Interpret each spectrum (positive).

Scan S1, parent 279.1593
95.0848:34 149.0235:999[C8H5O3+]
Call: C16H23O4+; most likely C16H22O4 as [M+H]+. No structure assigned. Likely class: Benzene and substituted derivatives. Eluted at 0.0 min.
Candidates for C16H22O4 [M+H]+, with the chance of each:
- Dibutyl phthalate, CCCCOC(=O)c1ccccc1C(=O)OCCCC 0.30
- Diisobutyl phthalate, CC(C)COC(=O)c1ccccc1C(=O)OCC(C)C 0.06
- Octyl hydrogen phthalate, CCCCCCCCOC(=O)c1ccccc1C(=O)O 0.04
- other 0.60

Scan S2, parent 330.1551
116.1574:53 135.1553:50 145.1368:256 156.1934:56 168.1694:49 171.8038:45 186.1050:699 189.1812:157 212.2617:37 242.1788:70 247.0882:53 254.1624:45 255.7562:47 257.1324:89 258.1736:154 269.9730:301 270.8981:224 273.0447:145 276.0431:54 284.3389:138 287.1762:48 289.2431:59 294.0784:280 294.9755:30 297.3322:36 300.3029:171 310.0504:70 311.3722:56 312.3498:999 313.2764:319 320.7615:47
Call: Not annotated. Eluted at 0.3 min.

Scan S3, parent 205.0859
81.0771:197 121.0667:56 149.0964:999[C10H13O+ (loss of C2O2)] 163.0756:345[C10H11O2+ (loss of C2H2O)] 164.0284:221 188.0889:175
Call: Ion formula C12H13O3+; adduct and structure open. Eluted at 0.3 min.
Candidates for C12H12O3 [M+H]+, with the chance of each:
- 8-ethenyl-6-methyl-1,5-benzodioxepin-3-one, C=Cc1cc(C)c2c(c1)OCC(=O)CO2 0.12
- 4-ethyl-7-methoxycoumarin, CCc1cc(=O)oc2cc(OC)ccc12 0.06
- CC(C)=C1C2C=CC1C1C(=O)OC(=O)C21 0.05
- other 0.77

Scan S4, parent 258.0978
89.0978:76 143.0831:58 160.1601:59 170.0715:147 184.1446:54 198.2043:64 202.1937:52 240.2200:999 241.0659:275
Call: Unknown. Eluted at 2.3 min.

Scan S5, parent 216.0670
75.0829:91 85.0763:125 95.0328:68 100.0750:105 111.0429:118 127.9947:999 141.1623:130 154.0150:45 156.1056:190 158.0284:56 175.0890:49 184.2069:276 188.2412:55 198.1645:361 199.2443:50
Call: Unknown. Eluted at 2.9 min.

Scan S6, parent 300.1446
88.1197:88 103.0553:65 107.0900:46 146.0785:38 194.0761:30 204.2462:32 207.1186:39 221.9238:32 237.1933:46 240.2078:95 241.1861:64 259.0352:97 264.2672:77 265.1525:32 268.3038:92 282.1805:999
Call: Unknown. Eluted at 3.7 min.

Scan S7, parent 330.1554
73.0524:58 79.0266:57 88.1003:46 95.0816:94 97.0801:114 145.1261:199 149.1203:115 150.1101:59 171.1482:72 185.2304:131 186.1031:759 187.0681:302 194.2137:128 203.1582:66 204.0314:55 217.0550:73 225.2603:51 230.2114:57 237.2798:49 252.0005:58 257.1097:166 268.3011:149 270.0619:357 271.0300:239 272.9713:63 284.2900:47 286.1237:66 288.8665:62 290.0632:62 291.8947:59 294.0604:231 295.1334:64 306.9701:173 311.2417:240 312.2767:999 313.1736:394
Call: Unassigned. Eluted at 4.2 min.

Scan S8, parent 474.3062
101.0597:184[C5H9O2+] 111.0442:634[C6H7O2+] 129.0549:694[C6H9O3+] 141.0913:221[C8H13O2+] 147.0655:191[C6H11O4+] 147.1172:38 175.1121:46[C12H15O+] 193.1228:154[C12H17O2+] 211.1334:999[C12H19O3+] 229.1439:985[C12H21O4+] 247.1548:54[C12H23O5+] 311.2225:73[C18H31O4+] 321.1711:48 329.2330:171[C18H33O5+] 339.1809:223 357.1912:110[C18H29O7+] 421.2605:80[C24H37O6+ (loss of 2 H2O + NH3)] 439.2699:208[C24H39O7+ (loss of H2O + NH3)] 457.2807:318[C24H41O8+ (loss of NH3)]
Call: Ion formula C24H44NO8+; adduct and structure open. Eluted at 5.0 min.

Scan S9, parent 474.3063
101.0596:186[C5H9O2+] 111.0441:634[C6H7O2+] 129.0548:663[C6H9O3+] 141.0913:170[C8H13O2+] 147.0656:141[C6H11O4+] 147.1169:41[C11H15+] 175.1121:40 193.1225:140[C12H17O2+] 211.1333:999[C12H19O3+] 229.1438:867[C12H21O4+] 247.1554:36 311.2217:55[C18H31O4+] 321.1704:35 329.2324:151[C18H33O5+] 339.1805:221 357.1911:94[C18H29O7+] 421.2582:58[C24H37O6+ (loss of 2 H2O + NH3)] 439.2690:210[C24H39O7+ (loss of H2O + NH3)] 457.2799:299[C24H41O8+ (loss of NH3)]
Call: Ion formula C24H44NO8+; adduct and structure open. Eluted at 5.1 min.

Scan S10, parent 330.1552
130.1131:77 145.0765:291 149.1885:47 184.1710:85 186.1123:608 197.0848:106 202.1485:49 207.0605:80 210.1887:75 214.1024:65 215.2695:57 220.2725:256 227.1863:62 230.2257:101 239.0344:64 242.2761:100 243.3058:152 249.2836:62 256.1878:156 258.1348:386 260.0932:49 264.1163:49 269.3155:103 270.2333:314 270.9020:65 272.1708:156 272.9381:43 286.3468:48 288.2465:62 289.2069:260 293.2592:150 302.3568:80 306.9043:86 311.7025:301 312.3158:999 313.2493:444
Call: Not annotated. Eluted at 5.9 min.

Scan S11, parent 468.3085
104.1070:393[C5H14NO+] 184.0736:999[C5H15NO4P+] 285.2432:37 450.2990:93[C22H45NO6P+ (loss of H2O)] 468.3091:185[C22H47NO7P+ (precursor)]
Call: Fragments are those of a lysophosphatidylcholine. Mass fits LPC 14:0, C22H46NO7P, as [M+H]+. Eluted at 6.5 min.

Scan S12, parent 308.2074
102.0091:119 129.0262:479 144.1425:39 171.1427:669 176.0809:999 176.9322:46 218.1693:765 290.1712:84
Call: Not annotated. Eluted at 6.8 min.

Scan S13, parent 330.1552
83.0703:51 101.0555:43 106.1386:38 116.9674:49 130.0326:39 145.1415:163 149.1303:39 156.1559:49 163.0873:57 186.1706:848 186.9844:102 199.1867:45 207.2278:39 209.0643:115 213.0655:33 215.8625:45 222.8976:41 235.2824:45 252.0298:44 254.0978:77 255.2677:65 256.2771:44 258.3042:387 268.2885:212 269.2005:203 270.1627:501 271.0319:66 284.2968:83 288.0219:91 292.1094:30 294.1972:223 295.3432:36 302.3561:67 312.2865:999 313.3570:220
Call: Not annotated. Eluted at 7.0 min.

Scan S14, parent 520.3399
104.1070:388[C5H14NO+] 184.0735:999[C5H15NO4P+] 502.3297:87[C26H49NO6P+ (loss of H2O)] 520.3402:155[C26H51NO7P+ (precursor)]
Call: Fragments are those of a lysophosphatidylcholine. Mass fits LPC 18:2, C26H50NO7P, as [M+H]+. Double-bond position and branching are not determined. Eluted at 7.1 min.

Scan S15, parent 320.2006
105.0698:999[C8H9+] 225.1276:34
Call: C22H26NO+; most likely C22H22O as [M+NH4]+. No structure assigned. Eluted at 7.3 min.
Candidates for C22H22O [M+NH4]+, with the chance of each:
- 3,4-bis(1-phenylethyl)phenol, CC(c1ccccc1)c1ccc(O)cc1C(C)c1ccccc1 0.16
- 3,5-bis(1-phenylethyl)phenol, CC(c1ccccc1)c1cc(O)cc(C(C)c2ccccc2)c1 0.06
- other 0.78

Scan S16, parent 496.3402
104.1070:445[C5H14NO+] 184.0736:999[C5H15NO4P+] 313.2744:37 478.3299:115[C24H49NO6P+ (loss of H2O)] 496.3406:220[C24H51NO7P+ (precursor)]
Call: lysophosphatidylcholine; LPC 16:0; C24H50NO7P; [M+H]+. Eluted at 7.7 min.

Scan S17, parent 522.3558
104.1070:457[C5H14NO+] 184.0736:999[C5H15NO4P+] 339.2902:32 504.3458:112[C26H51NO6P+ (loss of H2O)] 522.3561:204[C26H53NO7P+ (precursor)]
Call: LPC 18:1, C26H52NO7P, [M+H]+; lysophosphatidylcholine by its class-specific fragments. Eluted at 8.0 min.

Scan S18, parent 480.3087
104.1069:999[C5H14NO+] 124.9998:89[C2H6O4P+] 155.0108:32 181.0263:339[C5H10O5P+] 184.0734:357[C5H15NO4P+] 240.0999:464[C8H19NO5P+] 265.2541:35 308.2953:63[C20H38NO+] 339.2899:936[C21H39O3+]
Call: Ion formula C23H47NO7P+; adduct and structure open. Likely class: Glycerophospholipids. Eluted at 8.4 min.

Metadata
Organism: Homo sapiens
Acquired on: LTQ Orbitrap Velos
Study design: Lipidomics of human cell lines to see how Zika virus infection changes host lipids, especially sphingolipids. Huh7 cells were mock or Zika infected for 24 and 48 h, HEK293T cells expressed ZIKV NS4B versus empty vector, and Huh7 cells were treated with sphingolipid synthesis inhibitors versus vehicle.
This injection: method: positive ion mode lipidomics, LC-MS/MS; strain: Huh7 cell line; treatment: vehicle (DMSO); material: cultured cells (lipid extract); time: 72 h
Study: A global lipid map defines a network essential for Zika virus replication
